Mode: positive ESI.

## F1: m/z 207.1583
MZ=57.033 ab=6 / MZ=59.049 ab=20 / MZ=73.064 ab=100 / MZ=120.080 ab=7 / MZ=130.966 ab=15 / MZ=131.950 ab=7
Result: Assigned ions: 73.064 C4H9O+, 59.049 C3H7O+, 57.033 C3H5O+. C10H23O4+; most likely C10H22O4 as [M+H]+. No structure assigned. Class: Organooxygen compounds. Retention 9.5 min.
Possible structures for C10H22O4 [M+H]+ (probability): COCC(C)OCC(C)OCC(C)O, p=0.37; 2-[2-(2-methoxypropoxy)propoxy]propan-1-ol, COC(C)COC(C)COC(C)CO, p=0.07; 1-[2-(2-methoxypropoxy)propoxy]propan-2-ol, COC(C)COC(C)COCC(C)O, p=0.05; something else, p=0.51

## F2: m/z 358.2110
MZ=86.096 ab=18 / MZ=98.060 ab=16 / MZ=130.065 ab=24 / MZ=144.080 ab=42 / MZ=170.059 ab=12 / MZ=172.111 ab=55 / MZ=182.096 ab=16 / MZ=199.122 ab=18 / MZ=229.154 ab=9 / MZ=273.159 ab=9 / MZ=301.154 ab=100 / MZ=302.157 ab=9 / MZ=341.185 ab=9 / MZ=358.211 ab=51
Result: C20H28N3O3+; most likely C20H27N3O3 as [M+H]+. No structure assigned. Retention 9.5 min.

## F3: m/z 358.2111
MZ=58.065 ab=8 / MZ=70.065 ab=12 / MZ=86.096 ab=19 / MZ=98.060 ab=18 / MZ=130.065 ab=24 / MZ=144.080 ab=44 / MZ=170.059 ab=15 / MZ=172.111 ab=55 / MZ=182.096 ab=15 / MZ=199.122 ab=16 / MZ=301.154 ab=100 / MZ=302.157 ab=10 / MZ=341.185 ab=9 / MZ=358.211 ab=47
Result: Peaks explained: 301.154 C17H21N2O3+, 172.111 C12H14N+, 144.080 C10H10N+. C20H28N3O3+; most likely C20H27N3O3 as [M+H]+. No structure assigned. Retention 9.5 min.

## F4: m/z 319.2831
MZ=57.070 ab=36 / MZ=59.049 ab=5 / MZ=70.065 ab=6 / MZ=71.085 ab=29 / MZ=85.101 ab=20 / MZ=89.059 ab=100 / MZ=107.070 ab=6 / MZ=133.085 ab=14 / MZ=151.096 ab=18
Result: Fragment formulas: 151.096 C6H15O4+, 107.070 C4H11O3+, 85.101 C6H13+, 71.085 C5H11+, 57.070 C4H9+. Neutral formula C18H38O4 ([M+H]+); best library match Triethylene Glycol Monododecyl Ether, SMILES CCCCCCCCCCCCOCCOCCOCCO. Chain isomers are possible. Retention 9.6 min.

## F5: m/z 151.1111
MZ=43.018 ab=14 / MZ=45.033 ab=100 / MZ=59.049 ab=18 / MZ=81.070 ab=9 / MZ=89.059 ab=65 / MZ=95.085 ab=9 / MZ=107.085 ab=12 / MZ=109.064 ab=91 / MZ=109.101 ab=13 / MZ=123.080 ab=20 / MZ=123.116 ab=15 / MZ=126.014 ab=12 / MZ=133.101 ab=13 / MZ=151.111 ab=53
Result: Main product ions: 123.080 C8H11O+, 109.064 C7H9O+, 59.049 C3H7O+, 45.033 C2H5O+. Composition C10H15O+; not identified further. Possibly formed in the source. Retention 9.6 min.

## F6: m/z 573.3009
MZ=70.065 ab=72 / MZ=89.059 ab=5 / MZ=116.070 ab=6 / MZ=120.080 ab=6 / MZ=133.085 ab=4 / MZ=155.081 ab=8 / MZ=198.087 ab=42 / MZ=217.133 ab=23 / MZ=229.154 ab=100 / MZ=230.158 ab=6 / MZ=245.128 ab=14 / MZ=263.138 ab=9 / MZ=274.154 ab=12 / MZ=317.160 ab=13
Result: Main product ions: 229.154 C11H21N2O3+, 198.087 C8H12N3O3+, 70.065 C4H8N+. C28H41N6O7+; most likely C28H40N6O7 as [M+H]+. No structure assigned. Retention 9.4 min.

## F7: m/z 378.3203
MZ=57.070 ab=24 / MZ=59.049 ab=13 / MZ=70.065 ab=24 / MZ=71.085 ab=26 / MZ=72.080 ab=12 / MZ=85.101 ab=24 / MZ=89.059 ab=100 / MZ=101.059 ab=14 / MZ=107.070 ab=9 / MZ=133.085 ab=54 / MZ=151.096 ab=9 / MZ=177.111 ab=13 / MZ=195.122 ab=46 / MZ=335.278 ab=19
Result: Main product ions: 195.122 C8H19O5+, 85.101 C6H13+, 71.085 C5H11+, 57.070 C4H9+. Composition C20H44NO5+; not identified further. Class: Organooxygen compounds. Retention 9.6 min.

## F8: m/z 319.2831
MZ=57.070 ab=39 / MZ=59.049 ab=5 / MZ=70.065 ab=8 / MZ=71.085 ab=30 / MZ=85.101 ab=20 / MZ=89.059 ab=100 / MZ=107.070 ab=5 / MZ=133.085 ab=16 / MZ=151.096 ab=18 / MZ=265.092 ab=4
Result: Fragment formulas: 151.096 C6H15O4+, 85.101 C6H13+, 71.085 C5H11+, 57.070 C4H9+. Triethylene Glycol Monododecyl Ether, C18H38O4, [M+H]+, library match (level 2). SMILES C(CCCC)CCCCCCCOCCOCCOCCO Chain, branch and double-bond positions are not determined. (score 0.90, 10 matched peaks). Retention 9.5 min.

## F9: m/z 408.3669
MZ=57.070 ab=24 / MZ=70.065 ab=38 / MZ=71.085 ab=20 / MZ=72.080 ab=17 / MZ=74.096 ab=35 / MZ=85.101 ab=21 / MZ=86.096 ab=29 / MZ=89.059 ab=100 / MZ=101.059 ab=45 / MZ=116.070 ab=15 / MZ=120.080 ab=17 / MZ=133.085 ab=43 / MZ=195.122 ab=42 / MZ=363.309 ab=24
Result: Main product ions: 363.309 C20H43O5+, 195.122 C8H19O5+, 101.059 C5H9O2+, 85.101 C6H13+, 71.085 C5H11+, 57.070 C4H9+. Composition C22H50NO5+; not identified further. Retention 9.5 min.

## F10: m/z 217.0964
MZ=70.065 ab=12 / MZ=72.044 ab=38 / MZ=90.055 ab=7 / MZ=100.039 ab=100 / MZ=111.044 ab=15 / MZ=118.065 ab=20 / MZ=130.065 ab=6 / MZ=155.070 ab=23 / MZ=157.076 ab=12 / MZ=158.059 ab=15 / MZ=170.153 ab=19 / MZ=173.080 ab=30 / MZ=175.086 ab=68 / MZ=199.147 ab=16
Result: Fragment formulas: 175.086 C10H11N2O+, 158.059 C10H8NO+, 118.065 C8H8N+, 111.044 C6H7O2+, 100.039 C4H6NO2+, 72.044 C3H6NO+. Composition C12H13N2O2+; not identified further. Class: Indoles and derivatives. Retention 9.4 min.

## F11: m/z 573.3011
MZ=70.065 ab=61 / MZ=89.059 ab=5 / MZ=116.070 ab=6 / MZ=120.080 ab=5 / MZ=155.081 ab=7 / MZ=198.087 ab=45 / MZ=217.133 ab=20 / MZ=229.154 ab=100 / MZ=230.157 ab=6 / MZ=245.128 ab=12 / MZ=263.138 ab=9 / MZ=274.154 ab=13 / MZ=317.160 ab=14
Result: Peaks explained: 229.154 C11H21N2O3+, 70.065 C4H8N+. C28H41N6O7+; most likely C28H40N6O7 as [M+H]+. No structure assigned. Retention 9.4 min.

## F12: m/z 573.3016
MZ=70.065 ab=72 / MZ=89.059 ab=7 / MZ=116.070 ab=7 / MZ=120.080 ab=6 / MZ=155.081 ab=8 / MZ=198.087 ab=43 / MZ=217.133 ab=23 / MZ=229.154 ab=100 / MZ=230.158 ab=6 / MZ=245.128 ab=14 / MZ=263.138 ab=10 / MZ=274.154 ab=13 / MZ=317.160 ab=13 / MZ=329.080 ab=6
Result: Fragment formulas: 229.154 C11H21N2O3+, 198.087 C8H12N3O3+, 70.065 C4H8N+. C28H41N6O7+; most likely C28H40N6O7 as [M+H]+. No structure assigned. Retention 9.4 min.

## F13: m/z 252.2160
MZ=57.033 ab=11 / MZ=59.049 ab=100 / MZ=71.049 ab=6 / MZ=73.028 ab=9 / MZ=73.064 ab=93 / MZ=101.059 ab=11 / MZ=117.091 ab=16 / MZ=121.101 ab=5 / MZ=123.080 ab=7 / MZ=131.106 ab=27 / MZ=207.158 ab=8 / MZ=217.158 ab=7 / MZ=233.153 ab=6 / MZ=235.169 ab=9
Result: Main product ions: 131.106 C7H15O2+, 117.091 C6H13O2+, 101.059 C5H9O2+, 73.064 C4H9O+, 59.049 C3H7O+, 57.033 C3H5O+. C12H30NO4+; most likely C12H26O4 as [M+NH4]+. No structure assigned. Class: Organooxygen compounds. Retention 9.5 min.

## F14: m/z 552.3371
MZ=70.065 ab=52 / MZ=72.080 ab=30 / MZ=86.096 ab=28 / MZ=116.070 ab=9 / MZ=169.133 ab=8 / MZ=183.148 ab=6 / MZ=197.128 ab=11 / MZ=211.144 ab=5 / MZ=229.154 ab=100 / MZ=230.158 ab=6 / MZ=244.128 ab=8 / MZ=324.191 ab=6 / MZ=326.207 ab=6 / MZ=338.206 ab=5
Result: Peaks explained: 229.154 C11H21N2O3+, 70.065 C4H8N+. C27H46N5O7+; most likely C27H45N5O7 as [M+H]+. No structure assigned. Retention 9.6 min.

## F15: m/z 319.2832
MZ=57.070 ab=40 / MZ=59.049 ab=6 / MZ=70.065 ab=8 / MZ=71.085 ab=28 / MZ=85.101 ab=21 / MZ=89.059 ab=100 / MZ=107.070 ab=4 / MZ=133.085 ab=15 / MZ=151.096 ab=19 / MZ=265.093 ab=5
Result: Assigned ions: 71.085 C5H11+, 57.070 C4H9+. Triethylene Glycol Monododecyl Ether, C18H38O4, [M+H]+, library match (level 2). SMILES CCCCCCCCCCCCOCCOCCOCCO The spectrum does not place double bonds or branches. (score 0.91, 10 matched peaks). Retention 9.5 min.

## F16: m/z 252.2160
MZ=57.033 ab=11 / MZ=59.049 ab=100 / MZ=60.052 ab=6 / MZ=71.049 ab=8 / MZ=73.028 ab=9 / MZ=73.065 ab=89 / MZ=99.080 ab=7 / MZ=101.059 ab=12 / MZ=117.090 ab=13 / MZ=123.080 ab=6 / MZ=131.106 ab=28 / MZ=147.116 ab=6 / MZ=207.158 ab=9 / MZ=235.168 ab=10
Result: Assigned ions: 73.065 C4H9O+, 59.049 C3H7O+. C12H30NO4+; most likely C12H26O4 as [M+NH4]+. No structure assigned. Class: Organooxygen compounds. Retention 9.5 min.

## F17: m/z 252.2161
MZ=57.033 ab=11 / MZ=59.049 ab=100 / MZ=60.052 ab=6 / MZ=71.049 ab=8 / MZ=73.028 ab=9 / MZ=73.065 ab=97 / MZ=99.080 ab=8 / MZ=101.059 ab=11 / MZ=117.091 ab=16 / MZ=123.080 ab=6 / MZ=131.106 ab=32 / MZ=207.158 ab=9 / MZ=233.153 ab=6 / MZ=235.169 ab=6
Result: Fragments: 131.106 C7H15O2+, 117.091 C6H13O2+, 101.059 C5H9O2+, 73.065 C4H9O+, 59.049 C3H7O+, 57.033 C3H5O+. C12H30NO4+; most likely C12H26O4 as [M+NH4]+. No structure assigned. Class: Organooxygen compounds. Retention 9.5 min.

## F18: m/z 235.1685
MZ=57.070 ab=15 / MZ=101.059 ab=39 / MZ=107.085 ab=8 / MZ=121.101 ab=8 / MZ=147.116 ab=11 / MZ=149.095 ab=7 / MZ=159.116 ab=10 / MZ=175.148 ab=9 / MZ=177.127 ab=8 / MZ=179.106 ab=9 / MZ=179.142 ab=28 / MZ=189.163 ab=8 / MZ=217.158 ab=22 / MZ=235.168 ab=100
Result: Fragment formulas: 217.158 C15H21O+, 179.142 C12H19O+, 101.059 C5H9O2+. Composition C15H23O2+; not identified further. Retention 9.6 min.

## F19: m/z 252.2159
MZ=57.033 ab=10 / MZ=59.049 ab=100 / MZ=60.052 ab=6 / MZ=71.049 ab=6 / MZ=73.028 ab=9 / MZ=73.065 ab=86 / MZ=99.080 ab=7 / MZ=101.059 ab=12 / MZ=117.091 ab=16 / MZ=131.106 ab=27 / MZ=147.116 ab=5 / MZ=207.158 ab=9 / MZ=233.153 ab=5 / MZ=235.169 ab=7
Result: Fragment formulas: 131.106 C7H15O2+, 117.091 C6H13O2+, 101.059 C5H9O2+, 73.065 C4H9O+, 59.049 C3H7O+, 57.033 C3H5O+. C12H30NO4+; most likely C12H26O4 as [M+NH4]+. No structure assigned. Class: Organooxygen compounds. Retention 9.5 min.

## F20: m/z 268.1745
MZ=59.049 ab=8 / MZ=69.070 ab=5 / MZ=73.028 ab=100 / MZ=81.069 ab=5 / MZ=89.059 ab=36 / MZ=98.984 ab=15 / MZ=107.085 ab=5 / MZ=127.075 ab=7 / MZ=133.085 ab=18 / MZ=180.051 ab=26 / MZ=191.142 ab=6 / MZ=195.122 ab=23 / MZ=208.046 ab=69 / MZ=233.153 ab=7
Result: Main product ions: 195.122 C8H19O5+, 133.085 C6H13O3+, 89.059 C4H9O2+, 73.028 C3H5O2+. C11H26NO6+; most likely C11H22O6 as [M+NH4]+. No structure assigned. Retention 9.4 min.

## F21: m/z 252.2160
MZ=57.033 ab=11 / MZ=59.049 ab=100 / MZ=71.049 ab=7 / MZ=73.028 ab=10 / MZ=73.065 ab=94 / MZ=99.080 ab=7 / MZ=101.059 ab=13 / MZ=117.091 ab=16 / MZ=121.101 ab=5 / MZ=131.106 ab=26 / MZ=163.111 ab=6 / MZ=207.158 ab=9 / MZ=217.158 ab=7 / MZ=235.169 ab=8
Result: Fragment formulas: 131.106 C7H15O2+, 117.091 C6H13O2+, 101.059 C5H9O2+, 73.065 C4H9O+, 59.049 C3H7O+, 57.033 C3H5O+. C12H30NO4+; most likely C12H26O4 as [M+NH4]+. No structure assigned. Class: Organooxygen compounds. Retention 9.5 min.

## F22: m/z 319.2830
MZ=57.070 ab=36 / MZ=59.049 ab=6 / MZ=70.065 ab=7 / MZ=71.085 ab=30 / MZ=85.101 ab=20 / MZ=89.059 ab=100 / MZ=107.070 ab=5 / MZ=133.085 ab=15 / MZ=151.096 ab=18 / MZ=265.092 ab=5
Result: Fragment formulas: 85.101 C6H13+, 71.085 C5H11+, 57.070 C4H9+. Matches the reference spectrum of Triethylene Glycol Monododecyl Ether. Formula C18H38O4, ion [M+H]+, structure CCCCCCCCCCCCOCCOCCOCCO. The spectrum does not place double bonds or branches. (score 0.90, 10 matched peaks). Retention 9.6 min.

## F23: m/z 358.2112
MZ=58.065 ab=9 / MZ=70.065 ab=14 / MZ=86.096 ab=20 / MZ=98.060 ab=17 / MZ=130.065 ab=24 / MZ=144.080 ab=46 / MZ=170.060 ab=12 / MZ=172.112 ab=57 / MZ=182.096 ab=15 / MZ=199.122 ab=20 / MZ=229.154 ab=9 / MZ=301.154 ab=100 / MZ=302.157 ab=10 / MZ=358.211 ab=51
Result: Assigned ions: 301.154 C17H21N2O3+, 172.112 C12H14N+. C20H28N3O3+; most likely C20H27N3O3 as [M+H]+. No structure assigned. Retention 9.5 min.

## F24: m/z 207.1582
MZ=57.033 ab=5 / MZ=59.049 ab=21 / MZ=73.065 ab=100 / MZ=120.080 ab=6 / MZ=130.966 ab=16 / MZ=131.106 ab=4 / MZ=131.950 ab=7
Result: Assigned ions: 131.106 C7H15O2+, 73.065 C4H9O+, 59.049 C3H7O+, 57.033 C3H5O+. C10H23O4+; most likely C10H22O4 as [M+H]+. No structure assigned. Class: Organooxygen compounds. Retention 9.5 min.
Possible structures for C10H22O4 [M+H]+ (probability): COCC(C)OCC(C)OCC(C)O, p=0.37; 2-[2-(2-methoxypropoxy)propoxy]propan-1-ol, COC(C)COC(C)COC(C)CO, p=0.07; 1-[2-(2-methoxypropoxy)propoxy]propan-2-ol, COC(C)COC(C)COCC(C)O, p=0.05; something else, p=0.51

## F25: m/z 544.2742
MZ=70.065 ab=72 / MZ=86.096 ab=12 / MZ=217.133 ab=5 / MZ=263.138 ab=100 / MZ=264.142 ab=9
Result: Fragment formulas: 263.138 C14H19N2O3+, 217.133 C13H17N2O+, 86.096 C5H12N+, 70.065 C4H8N+. Composition C27H38N5O7+; not identified further. Retention 9.4 min.

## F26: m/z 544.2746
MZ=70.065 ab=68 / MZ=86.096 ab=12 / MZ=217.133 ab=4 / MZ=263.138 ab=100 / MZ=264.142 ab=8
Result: Main product ions: 263.138 C14H19N2O3+, 217.133 C13H17N2O+, 86.096 C5H12N+, 70.065 C4H8N+. Composition C27H38N5O7+; not identified further. Class: Polypeptides. Retention 9.5 min.

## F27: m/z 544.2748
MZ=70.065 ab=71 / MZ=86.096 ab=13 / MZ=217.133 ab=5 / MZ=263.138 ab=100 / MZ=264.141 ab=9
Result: Main product ions: 263.138 C14H19N2O3+, 70.065 C4H8N+. Composition C27H38N5O7+; not identified further. Class: Polypeptides. Retention 9.5 min.

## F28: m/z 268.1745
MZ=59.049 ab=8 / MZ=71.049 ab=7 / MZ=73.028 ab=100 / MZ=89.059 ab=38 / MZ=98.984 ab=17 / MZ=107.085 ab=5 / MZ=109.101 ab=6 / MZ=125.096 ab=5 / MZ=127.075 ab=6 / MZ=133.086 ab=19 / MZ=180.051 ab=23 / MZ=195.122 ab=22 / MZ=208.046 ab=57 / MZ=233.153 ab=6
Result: Peaks explained: 195.122 C8H19O5+, 133.086 C6H13O3+, 89.059 C4H9O2+, 73.028 C3H5O2+. C11H26NO6+; most likely C11H22O6 as [M+NH4]+. No structure assigned. Retention 9.5 min.

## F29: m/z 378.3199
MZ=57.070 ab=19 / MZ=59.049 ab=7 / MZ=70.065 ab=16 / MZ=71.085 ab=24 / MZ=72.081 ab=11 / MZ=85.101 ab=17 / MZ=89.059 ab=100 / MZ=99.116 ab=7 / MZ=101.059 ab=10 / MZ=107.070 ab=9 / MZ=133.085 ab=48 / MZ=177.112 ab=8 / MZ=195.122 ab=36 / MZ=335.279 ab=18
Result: Assigned ions: 335.279 C18H39O5+, 195.122 C8H19O5+, 71.085 C5H11+, 57.070 C4H9+. Composition C20H44NO5+; not identified further. Class: Organooxygen compounds. Retention 9.6 min.

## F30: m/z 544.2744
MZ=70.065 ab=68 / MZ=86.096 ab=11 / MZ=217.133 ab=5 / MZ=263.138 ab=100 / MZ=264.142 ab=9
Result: Fragments: 263.138 C14H19N2O3+, 217.133 C13H17N2O+, 86.096 C5H12N+, 70.065 C4H8N+. Composition C27H38N5O7+; not identified further. Class: Polypeptides. Retention 9.5 min.

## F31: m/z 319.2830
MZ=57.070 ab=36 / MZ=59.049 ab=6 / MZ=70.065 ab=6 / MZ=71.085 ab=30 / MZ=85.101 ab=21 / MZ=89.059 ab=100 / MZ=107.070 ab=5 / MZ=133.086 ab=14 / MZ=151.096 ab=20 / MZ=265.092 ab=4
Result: Fragment formulas: 71.085 C5H11+, 57.070 C4H9+. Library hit: Triethylene Glycol Monododecyl Ether; C18H38O4; [M+H]+; CCCCCCCCCCCCOCCOCCOCCO. Chain isomers are possible. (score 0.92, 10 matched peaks). Retention 9.6 min.

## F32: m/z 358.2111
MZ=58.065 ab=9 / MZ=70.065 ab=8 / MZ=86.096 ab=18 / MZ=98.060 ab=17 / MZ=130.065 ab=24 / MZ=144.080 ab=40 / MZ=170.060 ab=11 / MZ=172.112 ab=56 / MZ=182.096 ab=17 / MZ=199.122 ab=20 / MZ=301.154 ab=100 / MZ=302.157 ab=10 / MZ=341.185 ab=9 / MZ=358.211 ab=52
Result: Fragment formulas: 301.154 C17H21N2O3+, 199.122 C13H15N2+, 172.112 C12H14N+, 144.080 C10H10N+, 130.065 C9H8N+, 86.096 C5H12N+. C20H28N3O3+; most likely C20H27N3O3 as [M+H]+. No structure assigned. Retention 9.5 min.

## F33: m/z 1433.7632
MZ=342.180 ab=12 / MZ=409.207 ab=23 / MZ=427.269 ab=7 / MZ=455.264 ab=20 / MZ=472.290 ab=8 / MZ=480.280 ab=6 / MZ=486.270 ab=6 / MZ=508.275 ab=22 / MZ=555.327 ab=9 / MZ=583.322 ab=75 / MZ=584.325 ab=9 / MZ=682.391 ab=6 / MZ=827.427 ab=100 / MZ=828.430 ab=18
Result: Unknown. Retention 9.4 min.

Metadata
Organism: Archangium primigenium
MS platform: Orbitrap Fusion
Method: Orbitrap Fusion
Title: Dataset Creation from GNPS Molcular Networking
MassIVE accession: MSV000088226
